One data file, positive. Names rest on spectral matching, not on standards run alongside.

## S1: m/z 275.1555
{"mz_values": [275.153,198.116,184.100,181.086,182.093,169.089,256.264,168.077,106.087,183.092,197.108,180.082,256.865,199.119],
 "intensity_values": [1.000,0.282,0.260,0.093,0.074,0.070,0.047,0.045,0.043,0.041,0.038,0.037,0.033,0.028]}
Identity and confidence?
Likely formula C19H18N2 ([M+H]+, ion C19H19N2+). Class: Benzene and substituted derivatives. Confidence 0.98. It comes off at 1.9 min.
Peaks:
275.153 = C19H19N2+ precursor
198.116 = C13H14N2+•
197.108 = C13H13N2+ loss of C6H6
184.100 = C12H12N2+•
183.092 = C12H11N2+ loss of C7H8
180.082 = C13H10N+ loss of C6H9N
169.089 = C12H11N+•
Chance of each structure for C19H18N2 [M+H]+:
PTPD, Cc1ccccc1Nc1ccc(Nc2ccccc2)cc1 (0.21)
4-N-(3-methylphenyl)-1-N-phenylbenzene-1,4-diamine, Cc1cccc(Nc2ccc(Nc3ccccc3)cc2)c1 (0.12)
4-N-(4-methylphenyl)-1-N-phenylbenzene-1,4-diamine, Cc1ccc(Nc2ccc(Nc3ccccc3)cc2)cc1 (0.10)
other (0.57)

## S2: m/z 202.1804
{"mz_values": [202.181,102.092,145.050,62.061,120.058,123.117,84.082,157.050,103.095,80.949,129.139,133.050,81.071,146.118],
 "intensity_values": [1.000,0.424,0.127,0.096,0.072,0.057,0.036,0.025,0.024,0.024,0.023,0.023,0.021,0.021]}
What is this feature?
Level 3: C11H23NO2 | [M+H]+ | 4-Hydroxy-1-(2-hydroxyethyl)-2,2,6,6-tetramethylpiperidine or isomer | CC1(C)CC(O)CC(C)(C)N1CCO. It comes off at 1.9 min.
Peaks:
202.181 = C11H24NO2+ precursor
146.118 = C7H16NO2+ loss of C4H8
102.092 = C5H12NO+
84.082 = C5H10N+
81.071 = C6H9+
62.061 = C2H8NO+

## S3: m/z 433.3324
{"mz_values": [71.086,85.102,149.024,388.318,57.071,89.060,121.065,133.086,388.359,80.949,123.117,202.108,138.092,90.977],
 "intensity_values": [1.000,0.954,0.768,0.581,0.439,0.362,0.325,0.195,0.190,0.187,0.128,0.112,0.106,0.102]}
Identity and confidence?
Ion formula C27H45O4+; adduct and structure open. Confidence 0.94. It comes off at 6.9 min.
Peaks:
149.024 = C8H5O3+
121.065 = C8H9O+
85.102 = C6H13+
71.086 = C5H11+
57.071 = C4H9+
Chance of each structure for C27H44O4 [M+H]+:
CC(CC(=O)OCC=CCO)C1CCC2C3CCC4CC(O)CCC4(C)C3CCC12C (0.06)
Isolithocholic acid, acetate-methyl ester, COC(=O)CCC(C)C1CCC2C3CCC4CC(OC(C)=O)CCC4(C)C3CCC12C (0.05)
CCC(C)C1CCC2C3C(OC(C)=O)CC4CC(OC(C)=O)CCC4(C)C3CCC12C (0.04)
other (0.85)

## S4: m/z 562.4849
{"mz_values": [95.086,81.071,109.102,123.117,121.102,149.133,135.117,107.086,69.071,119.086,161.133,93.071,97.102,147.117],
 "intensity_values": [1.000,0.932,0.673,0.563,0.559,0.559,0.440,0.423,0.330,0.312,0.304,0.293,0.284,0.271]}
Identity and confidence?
Formula only (level 4): ion C35H64NO4+; adduct uncertain. It comes off at 7.8 min.
Peaks:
161.133 = C12H17+
149.133 = C11H17+
147.117 = C11H15+
135.117 = C10H15+
121.102 = C9H13+
119.086 = C9H11+
109.102 = C8H13+
107.086 = C8H11+
97.102 = C7H13+
95.086 = C7H11+
93.071 = C7H9+
81.071 = C6H9+
69.071 = C5H9+

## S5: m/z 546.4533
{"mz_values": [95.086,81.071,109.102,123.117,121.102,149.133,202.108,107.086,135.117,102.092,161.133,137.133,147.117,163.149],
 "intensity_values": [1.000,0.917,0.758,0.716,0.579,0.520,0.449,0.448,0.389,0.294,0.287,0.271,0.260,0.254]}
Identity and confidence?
Formula only (level 4): ion C34H60NO4+; adduct uncertain. It comes off at 7.2 min.
Peaks:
202.108 = C9H16NO4+
163.149 = C12H19+
161.133 = C12H17+
149.133 = C11H17+
147.117 = C11H15+
137.133 = C10H17+
135.117 = C10H15+
121.102 = C9H13+
109.102 = C8H13+
107.086 = C8H11+
95.086 = C7H11+
81.071 = C6H9+

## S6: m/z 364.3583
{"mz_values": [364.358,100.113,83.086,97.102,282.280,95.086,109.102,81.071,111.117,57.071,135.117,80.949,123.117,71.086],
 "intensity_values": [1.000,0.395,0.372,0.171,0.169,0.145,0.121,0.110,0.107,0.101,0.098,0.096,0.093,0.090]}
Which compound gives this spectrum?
Likely formula C24H45NO ([M+H]+, ion C24H46NO+). Confidence 0.84. It comes off at 6.6 min.
Peaks:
364.358 = C24H46NO+ precursor
282.280 = C18H36NO+ loss of C6H10
135.117 = C10H15+
111.117 = C8H15+
109.102 = C8H13+
100.113 = C6H14N+
97.102 = C7H13+
95.086 = C7H11+
83.086 = C6H11+
81.071 = C6H9+
71.086 = C5H11+
57.071 = C4H9+

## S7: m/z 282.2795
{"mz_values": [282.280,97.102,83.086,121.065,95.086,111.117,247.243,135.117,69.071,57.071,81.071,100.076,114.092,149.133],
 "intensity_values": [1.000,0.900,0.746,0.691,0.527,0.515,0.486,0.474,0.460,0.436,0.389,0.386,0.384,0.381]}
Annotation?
FA 18:1 amide, C18H35NO, [M+H]+ (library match). Belongs to fatty acid amide. It comes off at 5.3 min.
Peaks:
282.280 = C18H36NO+ precursor
247.243 = C18H31+ loss of H2O + NH3
149.133 = C11H17+
135.117 = C10H15+
114.092 = C6H12NO+
111.117 = C8H15+
100.076 = C5H10NO+
97.102 = C7H13+
95.086 = C7H11+
83.086 = C6H11+
81.071 = C6H9+
69.071 = C5H9+
57.071 = C4H9+

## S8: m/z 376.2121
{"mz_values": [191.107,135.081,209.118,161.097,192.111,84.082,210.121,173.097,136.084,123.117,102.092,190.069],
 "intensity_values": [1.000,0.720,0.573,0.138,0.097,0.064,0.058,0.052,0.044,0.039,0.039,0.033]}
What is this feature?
Ion formula C21H30NO5+; adduct and structure open. Class: Benzene and substituted derivatives. Confidence 1.00. It comes off at 1.4 min.
Peaks:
209.118 = C12H17O3+
191.107 = C12H15O2+
173.097 = C12H13O+
161.097 = C11H13O+
135.081 = C9H11O+

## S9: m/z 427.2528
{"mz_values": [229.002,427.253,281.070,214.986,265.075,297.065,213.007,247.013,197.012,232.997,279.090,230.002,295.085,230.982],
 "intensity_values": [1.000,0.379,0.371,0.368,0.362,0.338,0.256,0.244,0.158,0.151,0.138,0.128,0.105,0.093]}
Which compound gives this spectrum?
Unassigned. It comes off at 7.7 min.

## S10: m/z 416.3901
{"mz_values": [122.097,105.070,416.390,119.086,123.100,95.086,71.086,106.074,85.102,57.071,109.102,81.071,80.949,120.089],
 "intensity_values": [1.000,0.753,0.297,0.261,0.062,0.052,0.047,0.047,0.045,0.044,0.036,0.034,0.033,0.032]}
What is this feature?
Likely formula C28H49NO ([M+H]+, ion C28H50NO+). Class: Fatty Acyls. Confidence 0.96. It comes off at 7.5 min.
Peaks:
416.390 = C28H50NO+ precursor
122.097 = C8H12N+
119.086 = C9H11+
105.070 = C8H9+
95.086 = C7H11+
85.102 = C6H13+
71.086 = C5H11+
57.071 = C4H9+
Chance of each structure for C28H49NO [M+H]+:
CCCCCCCCCCCCCCCCCCCC(=O)NCCc1ccccc1 (in silico) (0.17)
other (0.83)

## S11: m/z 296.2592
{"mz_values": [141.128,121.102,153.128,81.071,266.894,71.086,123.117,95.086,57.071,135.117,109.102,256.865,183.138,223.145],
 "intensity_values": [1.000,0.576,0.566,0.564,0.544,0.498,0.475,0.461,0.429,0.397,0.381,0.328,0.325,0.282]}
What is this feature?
Ion formula C18H34NO2+; adduct and structure open. Confidence 0.95. It comes off at 2.1 min.
Peaks:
183.138 = C11H19O2+
153.128 = C10H17O+
141.128 = C9H17O+
135.117 = C10H15+
121.102 = C9H13+
109.102 = C8H13+
95.086 = C7H11+
81.071 = C6H9+
71.086 = C5H11+
57.071 = C4H9+

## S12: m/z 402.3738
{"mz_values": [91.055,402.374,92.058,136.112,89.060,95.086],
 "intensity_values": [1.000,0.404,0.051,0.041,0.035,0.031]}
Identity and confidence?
Best formula C27H47NO as [M+H]+; not identified further. It comes off at 7.4 min.
Peaks:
402.374 = C27H48NO+ precursor
136.112 = C9H14N+
91.055 = C7H7+

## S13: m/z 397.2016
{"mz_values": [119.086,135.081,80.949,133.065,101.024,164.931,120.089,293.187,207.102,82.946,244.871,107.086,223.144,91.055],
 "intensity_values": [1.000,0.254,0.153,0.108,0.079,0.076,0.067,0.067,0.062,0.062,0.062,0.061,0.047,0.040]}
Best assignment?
Precursor ion composition C24H29O5+; no structure assigned. It comes off at 2.0 min.
Peaks:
207.102 = C12H15O3+
135.081 = C9H11O+
133.065 = C9H9O+
119.086 = C9H11+
107.086 = C8H11+
101.024 = C4H5O3+

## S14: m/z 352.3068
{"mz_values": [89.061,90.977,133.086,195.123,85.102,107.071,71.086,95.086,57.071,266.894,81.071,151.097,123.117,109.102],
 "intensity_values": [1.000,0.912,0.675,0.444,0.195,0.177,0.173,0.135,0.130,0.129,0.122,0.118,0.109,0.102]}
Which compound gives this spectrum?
Likely formula C18H38O5 ([M+NH4]+, ion C18H42NO5+). Class: Organooxygen compounds. Confidence 0.94. It comes off at 2.3 min.
Peaks:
195.123 = C8H19O5+
151.097 = C6H15O4+
109.102 = C8H13+
107.071 = C4H11O3+
95.086 = C7H11+
85.102 = C6H13+
81.071 = C6H9+
71.086 = C5H11+
57.071 = C4H9+
Chance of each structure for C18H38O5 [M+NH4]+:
2-[2-[2-(2-decoxyethoxy)ethoxy]ethoxy]ethanol, CCCCCCCCCCOCCOCCOCCOCCO (0.32)
2-[2-[2-(2-decan-2-yloxyethoxy)ethoxy]ethoxy]ethanol, CCCCCCCCC(C)OCCOCCOCCOCCO (0.18)
other (0.50)

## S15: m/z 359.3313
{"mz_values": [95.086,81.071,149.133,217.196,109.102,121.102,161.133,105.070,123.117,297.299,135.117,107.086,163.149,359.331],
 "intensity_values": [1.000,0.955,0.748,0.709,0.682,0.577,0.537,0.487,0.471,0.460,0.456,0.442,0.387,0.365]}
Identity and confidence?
Ion formula C25H43O+; adduct and structure open. Confidence 0.99. It comes off at 5.5 min.
Peaks:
359.331 = C25H43O+ precursor
217.196 = C16H25+
163.149 = C12H19+
161.133 = C12H17+
149.133 = C11H17+
135.117 = C10H15+
121.102 = C9H13+
109.102 = C8H13+
107.086 = C8H11+
105.070 = C8H9+
95.086 = C7H11+
81.071 = C6H9+

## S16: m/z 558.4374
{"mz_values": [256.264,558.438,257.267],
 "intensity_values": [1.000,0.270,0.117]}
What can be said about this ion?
C31H60NO7+ fits the precursor and fragments; [M+H]+ of C31H59NO7. Structure not assigned. It comes off at 6.0 min.
Peaks:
558.438 = C31H60NO7+ precursor
256.264 = C16H34NO+

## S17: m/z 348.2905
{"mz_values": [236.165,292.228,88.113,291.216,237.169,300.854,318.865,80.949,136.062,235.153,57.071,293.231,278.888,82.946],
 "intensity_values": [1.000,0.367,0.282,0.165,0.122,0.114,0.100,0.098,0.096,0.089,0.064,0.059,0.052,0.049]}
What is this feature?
Ion formula C22H38NO2+; adduct and structure open. Class: Benzene and substituted derivatives. Confidence 0.98. It comes off at 2.2 min.
Peaks:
292.228 = C18H30NO2+ loss of C4H8
236.165 = C14H22NO2+
88.113 = C5H14N+
57.071 = C4H9+

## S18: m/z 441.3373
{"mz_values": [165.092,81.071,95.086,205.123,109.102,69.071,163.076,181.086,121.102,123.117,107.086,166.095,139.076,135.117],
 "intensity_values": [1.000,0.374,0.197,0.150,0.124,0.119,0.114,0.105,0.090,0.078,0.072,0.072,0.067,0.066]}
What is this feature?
Likely formula C29H44O3 ([M+H]+, ion C29H45O3+). Class: Prenol lipids. Confidence 0.80. It comes off at 6.5 min.
Peaks:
205.123 = C13H17O2+
181.086 = C10H13O3+
165.092 = C10H13O2+
163.076 = C10H11O2+
139.076 = C8H11O2+
135.117 = C10H15+
121.102 = C9H13+
109.102 = C8H13+
107.086 = C8H11+
95.086 = C7H11+
81.071 = C6H9+
69.071 = C5H9+
Chance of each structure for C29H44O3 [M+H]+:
Vatiquinone, CC(C)=CCCC(C)=CCCC(C)=CCCC(C)(O)CCC1=C(C)C(=O)C(C)=C(C)C1=O (0.41)
13'-hydroxy-alpha-tocotrienol, CC(=CCCC(C)=CCCC(C)=CCCC1(C)CCc2c(C)c(O)c(C)c(C)c2O1)CO (0.13)
CC(C)=CCCC(C)=CCCC(C)=CCCC1(C)CCc2c(CO)c(O)c(C)c(C)c2O1 (0.06)
other (0.40)

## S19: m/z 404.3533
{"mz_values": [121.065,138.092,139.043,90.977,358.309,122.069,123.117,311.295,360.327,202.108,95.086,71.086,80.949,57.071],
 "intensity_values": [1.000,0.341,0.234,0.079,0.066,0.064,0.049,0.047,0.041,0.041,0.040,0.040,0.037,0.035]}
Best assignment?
[M+H]+ of C26H45NO2. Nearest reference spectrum C18 0 N-Acyl Tyramine, CCCCCCCCCCCCCCCCCC(=O)NCCc1ccc(O)cc1; the fit is partial, so an isomer is as likely. The spectrum does not place double bonds or branches. It comes off at 6.2 min.
Peaks:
138.092 = C8H12NO+
121.065 = C8H9O+
95.086 = C7H11+
71.086 = C5H11+
57.071 = C4H9+

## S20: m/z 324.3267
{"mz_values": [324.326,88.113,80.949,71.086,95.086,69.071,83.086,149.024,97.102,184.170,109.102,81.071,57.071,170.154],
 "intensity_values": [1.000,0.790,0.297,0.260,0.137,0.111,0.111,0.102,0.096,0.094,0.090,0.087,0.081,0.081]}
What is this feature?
Ion formula C21H42NO+; adduct and structure open. Confidence 1.00. It comes off at 5.7 min.
Peaks:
324.326 = C21H42NO+ precursor
184.170 = C11H22NO+
170.154 = C10H20NO+
109.102 = C8H13+
97.102 = C7H13+
95.086 = C7H11+
88.113 = C5H14N+
83.086 = C6H11+
81.071 = C6H9+
71.086 = C5H11+
69.071 = C5H9+
57.071 = C4H9+

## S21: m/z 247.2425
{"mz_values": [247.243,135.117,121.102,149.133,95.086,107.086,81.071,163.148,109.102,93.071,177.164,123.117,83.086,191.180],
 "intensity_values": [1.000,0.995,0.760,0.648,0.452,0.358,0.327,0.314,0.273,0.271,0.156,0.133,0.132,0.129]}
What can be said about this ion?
Ion formula C18H31+; adduct and structure open. Confidence 1.00. It comes off at 5.2 min.
Peaks:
247.243 = C18H31+ precursor
191.180 = C14H23+ loss of C4H8
177.164 = C13H21+ loss of C5H10
163.148 = C12H19+ loss of C6H12
149.133 = C11H17+ loss of C7H14
135.117 = C10H15+
121.102 = C9H13+
109.102 = C8H13+
107.086 = C8H11+
95.086 = C7H11+
93.071 = C7H9+
83.086 = C6H11+
81.071 = C6H9+

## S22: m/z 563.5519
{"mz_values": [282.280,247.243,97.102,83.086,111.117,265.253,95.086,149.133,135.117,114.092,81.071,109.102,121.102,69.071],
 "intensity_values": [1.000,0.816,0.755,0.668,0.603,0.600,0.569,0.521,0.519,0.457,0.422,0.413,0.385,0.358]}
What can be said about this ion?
Ion formula C36H71N2O2+; adduct and structure open. Class: Fatty Acyls. Confidence 1.00. It comes off at 5.2 min.
Peaks:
282.280 = C18H36NO+
265.253 = C18H33O+
247.243 = C18H31+
149.133 = C11H17+
135.117 = C10H15+
121.102 = C9H13+
114.092 = C6H12NO+
111.117 = C8H15+
109.102 = C8H13+
97.102 = C7H13+
95.086 = C7H11+
83.086 = C6H11+
81.071 = C6H9+
69.071 = C5H9+

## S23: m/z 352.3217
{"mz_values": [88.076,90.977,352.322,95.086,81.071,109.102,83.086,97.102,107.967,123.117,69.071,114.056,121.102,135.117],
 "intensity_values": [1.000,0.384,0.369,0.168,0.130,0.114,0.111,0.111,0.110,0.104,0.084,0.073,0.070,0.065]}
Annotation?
Ion formula C22H42NO2+; adduct and structure open. Confidence 1.00. It comes off at 5.7 min.
Peaks:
352.322 = C22H42NO2+ precursor
135.117 = C10H15+
121.102 = C9H13+
114.056 = C5H8NO2+
109.102 = C8H13+
97.102 = C7H13+
95.086 = C7H11+
88.076 = C4H10NO+
83.086 = C6H11+
81.071 = C6H9+
69.071 = C5H9+

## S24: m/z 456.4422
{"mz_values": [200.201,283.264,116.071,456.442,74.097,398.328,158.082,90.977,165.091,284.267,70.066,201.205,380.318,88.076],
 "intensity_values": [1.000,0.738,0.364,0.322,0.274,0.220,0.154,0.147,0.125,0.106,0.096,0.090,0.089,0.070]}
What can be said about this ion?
Ion formula C28H58NO3+; adduct and structure open. Confidence 0.95. It comes off at 6.2 min.
Peaks:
456.442 = C28H58NO3+ precursor
283.264 = C18H35O2+
200.201 = C12H26NO+

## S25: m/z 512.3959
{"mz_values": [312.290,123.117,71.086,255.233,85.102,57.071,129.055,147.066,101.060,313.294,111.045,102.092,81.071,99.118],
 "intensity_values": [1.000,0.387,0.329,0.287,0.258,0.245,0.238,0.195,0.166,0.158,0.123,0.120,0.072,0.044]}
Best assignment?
Precursor ion composition C29H54NO6+; no structure assigned. It comes off at 5.1 min.
Peaks:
312.290 = C19H38NO2+
255.233 = C16H31O2+
147.066 = C6H11O4+
129.055 = C6H9O3+
111.045 = C6H7O2+
101.060 = C5H9O2+
99.118 = C7H15+
85.102 = C6H13+
81.071 = C6H9+
71.086 = C5H11+
57.071 = C4H9+

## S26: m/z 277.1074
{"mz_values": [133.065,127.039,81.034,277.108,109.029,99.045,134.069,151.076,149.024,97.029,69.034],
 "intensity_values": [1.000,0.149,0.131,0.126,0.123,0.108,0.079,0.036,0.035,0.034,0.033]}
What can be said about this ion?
Ion formula C15H17O5+; adduct and structure open. Confidence 0.99. It comes off at 1.6 min.
Peaks:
277.108 = C15H17O5+ precursor
133.065 = C9H9O+
127.039 = C6H7O3+
109.029 = C6H5O2+
99.045 = C5H7O2+
81.034 = C5H5O+

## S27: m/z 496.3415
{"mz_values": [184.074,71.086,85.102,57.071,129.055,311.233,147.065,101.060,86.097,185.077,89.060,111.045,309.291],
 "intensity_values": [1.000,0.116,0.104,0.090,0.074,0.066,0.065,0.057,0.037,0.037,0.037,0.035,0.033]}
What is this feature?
Ion formula C24H51NO7P+; adduct and structure open. Class: Glycerophospholipids. Confidence 1.00. It comes off at 3.3 min.
Peaks:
184.074 = C5H15NO4P+
147.065 = C6H11O4+
129.055 = C6H9O3+
101.060 = C5H9O2+
85.102 = C6H13+
71.086 = C5H11+
57.071 = C4H9+

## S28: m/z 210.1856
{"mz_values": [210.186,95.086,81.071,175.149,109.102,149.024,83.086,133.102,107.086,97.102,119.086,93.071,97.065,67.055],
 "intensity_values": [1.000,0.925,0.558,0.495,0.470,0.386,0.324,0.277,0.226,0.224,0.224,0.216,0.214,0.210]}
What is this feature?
Ion formula C13H24NO+; adduct and structure open. Confidence 1.00. It comes off at 5.2 min.
Peaks:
210.186 = C13H24NO+ precursor
175.149 = C13H19+ loss of H2O + NH3
133.102 = C10H13+ loss of C3H11NO
109.102 = C8H13+
107.086 = C8H11+
97.102 = C7H13+
97.065 = C6H9O+
95.086 = C7H11+
93.071 = C7H9+
83.086 = C6H11+
81.071 = C6H9+
67.055 = C5H7+

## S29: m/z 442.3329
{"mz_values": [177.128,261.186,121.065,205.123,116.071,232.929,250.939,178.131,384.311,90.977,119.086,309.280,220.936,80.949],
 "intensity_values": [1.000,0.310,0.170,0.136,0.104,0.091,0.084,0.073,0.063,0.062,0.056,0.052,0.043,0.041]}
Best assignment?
Likely formula C28H40O3 ([M+NH4]+, ion C28H44NO3+). Confidence 0.93. It comes off at 3.9 min.
Peaks:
309.280 = C20H37O2+
261.186 = C17H25O2+
205.123 = C13H17O2+
177.128 = C12H17O+
121.065 = C8H9O+
119.086 = C9H11+

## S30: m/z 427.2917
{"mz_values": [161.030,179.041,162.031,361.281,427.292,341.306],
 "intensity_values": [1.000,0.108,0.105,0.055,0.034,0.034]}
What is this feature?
No confident match or formula. It comes off at 6.4 min.

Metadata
Sample origin: Mus musculus
MS platform: Q Exactive Plus
Run details: dose: 0; strain: Neuro-2a; material: cells; treatment: untreated control
Dataset: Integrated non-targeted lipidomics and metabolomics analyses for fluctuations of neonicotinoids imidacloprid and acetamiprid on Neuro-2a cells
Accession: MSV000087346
